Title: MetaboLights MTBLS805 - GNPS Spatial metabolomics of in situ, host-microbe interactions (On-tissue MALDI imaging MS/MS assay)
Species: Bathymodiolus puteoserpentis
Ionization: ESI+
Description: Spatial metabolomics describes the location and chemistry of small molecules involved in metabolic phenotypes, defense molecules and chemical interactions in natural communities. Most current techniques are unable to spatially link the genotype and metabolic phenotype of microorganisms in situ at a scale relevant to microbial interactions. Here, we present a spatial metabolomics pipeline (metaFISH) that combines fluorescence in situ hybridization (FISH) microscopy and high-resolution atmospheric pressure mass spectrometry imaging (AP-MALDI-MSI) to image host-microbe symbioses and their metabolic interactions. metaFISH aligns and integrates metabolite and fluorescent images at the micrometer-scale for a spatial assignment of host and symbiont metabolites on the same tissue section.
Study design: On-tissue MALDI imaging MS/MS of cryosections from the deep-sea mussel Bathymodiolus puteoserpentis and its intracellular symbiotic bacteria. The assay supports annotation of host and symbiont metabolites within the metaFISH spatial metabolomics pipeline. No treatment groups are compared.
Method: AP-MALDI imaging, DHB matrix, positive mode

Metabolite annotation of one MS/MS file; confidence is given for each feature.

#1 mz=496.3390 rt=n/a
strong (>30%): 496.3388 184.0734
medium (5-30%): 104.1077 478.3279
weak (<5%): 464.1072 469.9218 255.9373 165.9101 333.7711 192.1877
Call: Lipid: LPC 16:0 (C24H50NO7P, [M+H]+).
Peak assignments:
  104.1077 C5H14NO+
  184.0734 C5H15NO4P+
  478.3279 C24H49NO6P+
  496.3388 precursor

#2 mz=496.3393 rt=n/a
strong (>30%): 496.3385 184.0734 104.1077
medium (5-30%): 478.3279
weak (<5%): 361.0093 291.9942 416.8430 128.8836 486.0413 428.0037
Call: Level 3: LPC 16:0 | C24H50NO7P | [M+H]+.
Peak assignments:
  104.1077 C5H14NO+
  184.0734 C5H15NO4P+
  478.3279 C24H49NO6P+
  496.3385 precursor

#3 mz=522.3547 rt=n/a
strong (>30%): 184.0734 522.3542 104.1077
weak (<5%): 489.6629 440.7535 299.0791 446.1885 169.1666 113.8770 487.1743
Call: Fragments are those of a lysophosphatidylcholine. Mass fits LPC 18:1, C26H52NO7P, as [M+H]+.
Peak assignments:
  104.1077 C5H14NO+
  184.0734 C5H15NO4P+
  522.3542 precursor

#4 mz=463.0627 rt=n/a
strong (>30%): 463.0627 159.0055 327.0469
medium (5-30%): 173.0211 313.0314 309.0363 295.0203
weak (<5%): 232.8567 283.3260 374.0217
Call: Likely formula C22H16O10 ([M+Na]+, ion C22H16NaO10+). Likely class: Depsides and depsidones.
Peak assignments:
  159.0055 C7H4NaO3+
  173.0211 C8H6NaO3+
  309.0363 C15H10NaO6+
  313.0314 C14H10NaO7+
  327.0469 C15H12NaO7+
  463.0627 precursor

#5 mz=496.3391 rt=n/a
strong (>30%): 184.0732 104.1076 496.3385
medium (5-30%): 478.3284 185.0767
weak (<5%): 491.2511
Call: [M+H]+ of LPC 16:0, C24H50NO7P (rule-based lipid annotation).
Peak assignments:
  104.1076 C5H14NO+
  184.0732 C5H15NO4P+
  478.3284 C24H49NO6P+
  496.3385 precursor

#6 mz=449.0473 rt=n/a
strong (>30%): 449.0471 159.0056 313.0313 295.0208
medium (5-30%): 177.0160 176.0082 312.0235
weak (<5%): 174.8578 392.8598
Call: Likely formula C21H14O10 ([M+Na]+, ion C21H14NaO10+). Likely class: Depsides and depsidones.
Peak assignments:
  159.0056 C7H4NaO3+
  176.0082 C7H5NaO4+•
  177.0160 C7H6NaO4+
  295.0208 C14H8NaO6+
  312.0235 C14H9NaO7+•
  313.0313 C14H10NaO7+
  449.0471 precursor

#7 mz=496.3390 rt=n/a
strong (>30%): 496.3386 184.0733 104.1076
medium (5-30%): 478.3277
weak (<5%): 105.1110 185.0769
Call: [M+H]+ of LPC 16:0, C24H50NO7P (rule-based lipid annotation).
Peak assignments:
  104.1076 C5H14NO+
  184.0733 C5H15NO4P+
  496.3386 precursor

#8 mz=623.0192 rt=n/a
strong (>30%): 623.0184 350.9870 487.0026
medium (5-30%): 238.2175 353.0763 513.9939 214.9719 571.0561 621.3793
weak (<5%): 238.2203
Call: Unassigned.

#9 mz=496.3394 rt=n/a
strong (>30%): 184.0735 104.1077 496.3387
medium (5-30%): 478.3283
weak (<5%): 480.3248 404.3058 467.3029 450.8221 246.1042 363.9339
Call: Fragments are those of a lysophosphatidylcholine. Mass fits LPC 16:0, C24H50NO7P, as [M+H]+.
Peak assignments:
  104.1077 C5H14NO+
  184.0735 C5H15NO4P+
  478.3283 C24H49NO6P+
  496.3387 precursor

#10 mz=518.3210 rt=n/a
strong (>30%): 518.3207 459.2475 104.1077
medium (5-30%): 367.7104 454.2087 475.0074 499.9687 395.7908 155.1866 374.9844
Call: [M+Na]+ of LPC 16:0, C24H50NO7P.
Peak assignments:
  104.1077 C5H14NO+
  459.2475 C21H41NaO7P+
  518.3207 precursor

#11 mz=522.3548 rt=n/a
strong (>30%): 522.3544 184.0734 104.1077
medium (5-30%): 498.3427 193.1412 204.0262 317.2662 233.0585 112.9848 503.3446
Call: Level 3: LPC 18:1 | C26H52NO7P | [M+H]+.
Peak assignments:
  104.1077 C5H14NO+
  184.0734 C5H15NO4P+
  204.0262 C3H11NO7P+
  522.3544 precursor

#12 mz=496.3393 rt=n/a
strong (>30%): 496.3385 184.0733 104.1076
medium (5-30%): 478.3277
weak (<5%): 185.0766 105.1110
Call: [M+H]+ of LPC 16:0, C24H50NO7P (rule-based lipid annotation).
Peak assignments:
  104.1076 C5H14NO+
  184.0733 C5H15NO4P+
  496.3385 precursor

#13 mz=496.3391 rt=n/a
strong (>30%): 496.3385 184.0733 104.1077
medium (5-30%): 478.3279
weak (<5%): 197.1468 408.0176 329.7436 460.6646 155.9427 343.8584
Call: LPC 16:0, C24H50NO7P, [M+H]+; lysophosphatidylcholine by its class-specific fragments.
Peak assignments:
  104.1077 C5H14NO+
  184.0733 C5H15NO4P+
  478.3279 C24H49NO6P+
  496.3385 precursor

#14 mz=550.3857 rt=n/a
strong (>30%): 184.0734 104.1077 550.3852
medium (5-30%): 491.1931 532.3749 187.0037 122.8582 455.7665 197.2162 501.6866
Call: [M+H]+ of LPC 20:1, C28H56NO7P (rule-based lipid annotation).
Peak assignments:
  104.1077 C5H14NO+
  184.0734 C5H15NO4P+
  532.3749 C28H55NO6P+
  550.3852 precursor

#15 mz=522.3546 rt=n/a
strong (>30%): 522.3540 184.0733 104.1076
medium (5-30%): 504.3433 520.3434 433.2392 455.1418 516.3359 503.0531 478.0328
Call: [M+H]+ of LPC 18:1, C26H52NO7P (rule-based lipid annotation).
Peak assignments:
  104.1076 C5H14NO+
  184.0733 C5H15NO4P+
  522.3540 precursor

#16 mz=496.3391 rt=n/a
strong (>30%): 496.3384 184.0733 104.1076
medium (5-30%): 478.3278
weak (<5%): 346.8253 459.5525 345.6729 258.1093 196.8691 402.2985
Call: Fragments are those of a lysophosphatidylcholine. Mass fits LPC 16:0, C24H50NO7P, as [M+H]+.
Peak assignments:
  104.1076 C5H14NO+
  184.0733 C5H15NO4P+
  478.3278 C24H49NO6P+
  496.3384 precursor

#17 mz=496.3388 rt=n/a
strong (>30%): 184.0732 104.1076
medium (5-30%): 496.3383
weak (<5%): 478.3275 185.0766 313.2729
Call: Level 3: LPC 16:0 | C24H50NO7P | [M+H]+.
Peak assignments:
  104.1076 C5H14NO+
  184.0732 C5H15NO4P+
  496.3383 precursor

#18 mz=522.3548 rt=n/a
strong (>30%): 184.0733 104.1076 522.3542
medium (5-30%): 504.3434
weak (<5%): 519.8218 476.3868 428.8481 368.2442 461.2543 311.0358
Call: lysophosphatidylcholine; LPC 18:1; C26H52NO7P; [M+H]+.
Peak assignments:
  104.1076 C5H14NO+
  184.0733 C5H15NO4P+
  504.3434 C26H51NO6P+
  522.3542 precursor

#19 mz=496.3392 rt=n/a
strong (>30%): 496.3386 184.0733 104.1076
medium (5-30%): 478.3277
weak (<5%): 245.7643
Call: lysophosphatidylcholine; LPC 16:0; C24H50NO7P; [M+H]+.
Peak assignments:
  104.1076 C5H14NO+
  184.0733 C5H15NO4P+
  496.3386 precursor

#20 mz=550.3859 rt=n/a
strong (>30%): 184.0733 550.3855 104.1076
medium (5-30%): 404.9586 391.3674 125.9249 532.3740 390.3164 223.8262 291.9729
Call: lysophosphatidylcholine; LPC 20:1; C28H56NO7P; [M+H]+.
Peak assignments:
  104.1076 C5H14NO+
  184.0733 C5H15NO4P+
  550.3855 precursor

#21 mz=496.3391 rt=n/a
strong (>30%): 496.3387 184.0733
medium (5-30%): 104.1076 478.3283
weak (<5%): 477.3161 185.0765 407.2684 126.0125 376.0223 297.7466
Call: Fragments are those of a lysophosphatidylcholine. Mass fits LPC 16:0, C24H50NO7P, as [M+H]+.
Peak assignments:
  104.1076 C5H14NO+
  184.0733 C5H15NO4P+
  478.3283 C24H49NO6P+
  496.3387 precursor

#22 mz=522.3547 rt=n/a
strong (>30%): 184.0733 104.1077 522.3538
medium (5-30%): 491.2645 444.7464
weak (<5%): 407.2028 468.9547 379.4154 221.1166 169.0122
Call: LPC 18:1, C26H52NO7P, [M+H]+; lysophosphatidylcholine by its class-specific fragments.
Peak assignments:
  104.1077 C5H14NO+
  184.0733 C5H15NO4P+
  221.1166 C13H17O3+
  522.3538 precursor

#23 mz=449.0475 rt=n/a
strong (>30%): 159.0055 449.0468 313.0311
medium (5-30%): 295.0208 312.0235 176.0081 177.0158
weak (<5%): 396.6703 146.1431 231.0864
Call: Likely formula C21H14O10 ([M+Na]+, ion C21H14NaO10+). Likely class: Depsides and depsidones.
Peak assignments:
  159.0055 C7H4NaO3+
  176.0081 C7H5NaO4+•
  177.0158 C7H6NaO4+
  295.0208 C14H8NaO6+
  312.0235 C14H9NaO7+•
  313.0311 C14H10NaO7+
  449.0468 precursor

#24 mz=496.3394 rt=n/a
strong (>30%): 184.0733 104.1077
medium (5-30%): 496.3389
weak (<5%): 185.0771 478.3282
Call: lysophosphatidylcholine; LPC 16:0; C24H50NO7P; [M+H]+.
Peak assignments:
  104.1077 C5H14NO+
  184.0733 C5H15NO4P+
  496.3389 precursor

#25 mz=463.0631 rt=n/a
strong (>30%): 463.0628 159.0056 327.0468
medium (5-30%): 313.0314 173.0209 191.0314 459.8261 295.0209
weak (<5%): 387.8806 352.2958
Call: Likely formula C22H16O10 ([M+Na]+, ion C22H16NaO10+).
Peak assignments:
  159.0056 C7H4NaO3+
  173.0209 C8H6NaO3+
  191.0314 C8H8NaO4+
  295.0209 C14H8NaO6+
  313.0314 C14H10NaO7+
  327.0468 C15H12NaO7+
  463.0628 precursor

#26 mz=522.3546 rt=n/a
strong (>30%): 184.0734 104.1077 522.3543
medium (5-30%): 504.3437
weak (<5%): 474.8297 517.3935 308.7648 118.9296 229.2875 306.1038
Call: Lipid: LPC 18:1 (C26H52NO7P, [M+H]+).
Peak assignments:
  104.1077 C5H14NO+
  184.0734 C5H15NO4P+
  504.3437 C26H51NO6P+
  522.3543 precursor

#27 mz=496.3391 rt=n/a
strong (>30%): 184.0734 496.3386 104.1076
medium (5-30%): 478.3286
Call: lysophosphatidylcholine; LPC 16:0; C24H50NO7P; [M+H]+.
Peak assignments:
  104.1076 C5H14NO+
  184.0734 C5H15NO4P+
  478.3286 C24H49NO6P+
  496.3386 precursor

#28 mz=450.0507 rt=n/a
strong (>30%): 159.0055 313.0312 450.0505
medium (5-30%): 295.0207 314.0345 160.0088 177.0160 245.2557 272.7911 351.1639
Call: No confident match or formula.

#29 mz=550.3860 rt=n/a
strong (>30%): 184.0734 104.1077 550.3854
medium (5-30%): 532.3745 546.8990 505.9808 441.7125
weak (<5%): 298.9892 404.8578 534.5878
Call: LPC 20:1, C28H56NO7P, [M+H]+; lysophosphatidylcholine by its class-specific fragments.
Peak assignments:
  104.1077 C5H14NO+
  184.0734 C5H15NO4P+
  550.3854 precursor

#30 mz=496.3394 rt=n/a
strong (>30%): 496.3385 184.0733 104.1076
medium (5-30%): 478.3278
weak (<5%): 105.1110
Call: Fragments are those of a lysophosphatidylcholine. Mass fits LPC 16:0, C24H50NO7P, as [M+H]+.
Peak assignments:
  104.1076 C5H14NO+
  184.0733 C5H15NO4P+
  478.3278 C24H49NO6P+
  496.3385 precursor
